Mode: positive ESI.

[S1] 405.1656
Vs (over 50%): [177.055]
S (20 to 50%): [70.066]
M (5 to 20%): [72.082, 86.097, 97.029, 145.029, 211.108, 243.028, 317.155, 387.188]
Likely formula C20H24N2O7 ([M+H]+, ion C20H25N2O7+). Retention time: 8.6 min.
Peaks:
  70.066 C4H8N+
  72.082 C4H10N+
  86.097 C5H12N+
  97.029 C5H5O2+
  145.029 C9H5O2+
  177.055 C10H9O3+
  211.108 C10H15N2O3+

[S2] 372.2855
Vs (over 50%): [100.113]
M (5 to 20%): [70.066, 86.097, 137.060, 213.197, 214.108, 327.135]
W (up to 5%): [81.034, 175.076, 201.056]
Likely formula C19H37N3O4 ([M+H]+, ion C19H38N3O4+). Retention time: 8.6 min.
Peaks:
  70.066 C4H8N+
  81.034 C5H5O+
  86.097 C5H12N+
  100.113 C6H14N+
  137.060 C8H9O2+
  175.076 C11H11O2+
  213.197 C12H25N2O+
  214.108 C10H16NO4+

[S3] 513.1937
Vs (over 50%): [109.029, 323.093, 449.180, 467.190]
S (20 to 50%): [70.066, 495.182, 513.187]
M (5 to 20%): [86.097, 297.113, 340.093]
Formula only (level 4): C22H22F2N10O3, [M+H]+. Retention time: 8.6 min.
Peaks:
  70.066 C4H8N+
  86.097 C5H12N+
  449.180 C20H21N10O3+
  467.190 C21H21F2N10O+
  495.182 C22H21F2N10O2+

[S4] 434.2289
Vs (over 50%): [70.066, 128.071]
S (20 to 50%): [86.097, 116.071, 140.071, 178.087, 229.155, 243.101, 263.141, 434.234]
Likely formula C22H31N3O6 ([M+H]+, ion C22H32N3O6+). Retention time: 8.6 min.
Peaks:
  70.066 C4H8N+
  86.097 C5H12N+
  116.071 C5H10NO2+
  128.071 C6H10NO2+
  140.071 C7H10NO2+
  178.087 C10H12NO2+
  229.155 C11H21N2O3+
  243.101 C13H13N3O2+•
  434.234 C22H32N3O6+ precursor

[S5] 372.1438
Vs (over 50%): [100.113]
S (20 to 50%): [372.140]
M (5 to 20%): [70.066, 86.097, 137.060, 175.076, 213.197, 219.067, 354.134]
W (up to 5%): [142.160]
Likely formula C20H21NO6 ([M+H]+, ion C20H22NO6+). Retention time: 8.6 min.
Peaks:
  70.066 C4H8N+
  86.097 C5H12N+
  100.113 C6H14N+
  137.060 C8H9O2+
  175.076 C11H11O2+
  219.067 C12H11O4+
  354.134 C20H20NO5+

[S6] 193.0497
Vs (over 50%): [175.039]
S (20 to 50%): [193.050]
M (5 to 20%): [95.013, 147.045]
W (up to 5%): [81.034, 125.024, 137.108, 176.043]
Likely formula C10H8O4 ([M+H]+, ion C10H9O4+). Retention time: 8.6 min.
Peaks:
  95.013 C5H3O2+
  147.045 C9H7O2+
  175.039 C10H7O3+
  193.050 C10H9O4+ precursor
Candidates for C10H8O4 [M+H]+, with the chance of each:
  furan-2-yl-[5-(hydroxymethyl)furan-2-yl]methanone, O=C(c1ccco1)c1ccc(CO)o1 0.21
  Furoin, O=C(c1ccco1)C(O)c1ccco1 0.07
  other 0.72

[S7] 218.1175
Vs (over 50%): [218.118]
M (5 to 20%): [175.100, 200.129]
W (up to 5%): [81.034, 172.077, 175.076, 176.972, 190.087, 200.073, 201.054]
Composition C13H16NO2+; not identified further. Retention time: 8.6 min.
Peaks:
  81.034 C5H5O+
  172.077 C11H10NO+
  175.076 C11H11O2+
  175.100 C11H13NO+•
  190.087 C11H12NO2+
  218.118 C13H16NO2+ precursor

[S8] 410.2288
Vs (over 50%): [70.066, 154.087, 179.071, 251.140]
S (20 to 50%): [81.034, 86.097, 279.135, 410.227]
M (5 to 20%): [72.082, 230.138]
Likely formula C20H31N3O6 ([M+H]+, ion C20H32N3O6+). Retention time: 8.6 min.
Peaks:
  70.066 C4H8N+
  72.082 C4H10N+
  81.034 C5H5O+
  86.097 C5H12N+
  154.087 C8H12NO2+
  179.071 C10H11O3+
  251.140 C13H19N2O3+
  279.135 C14H19N2O4+
  410.227 C20H32N3O6+ precursor

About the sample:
Source given for the study: cereal vinegar sediment (food)
MS platform: Q Exactive HF-X
Extract: 80% methanol
Material: cereal vinegar sediment
Method: positive mode, HSS T3, Q Exactive HF-X
Study: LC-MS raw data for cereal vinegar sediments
Tags: cereal vinegar sediment, LC-MS
Accession: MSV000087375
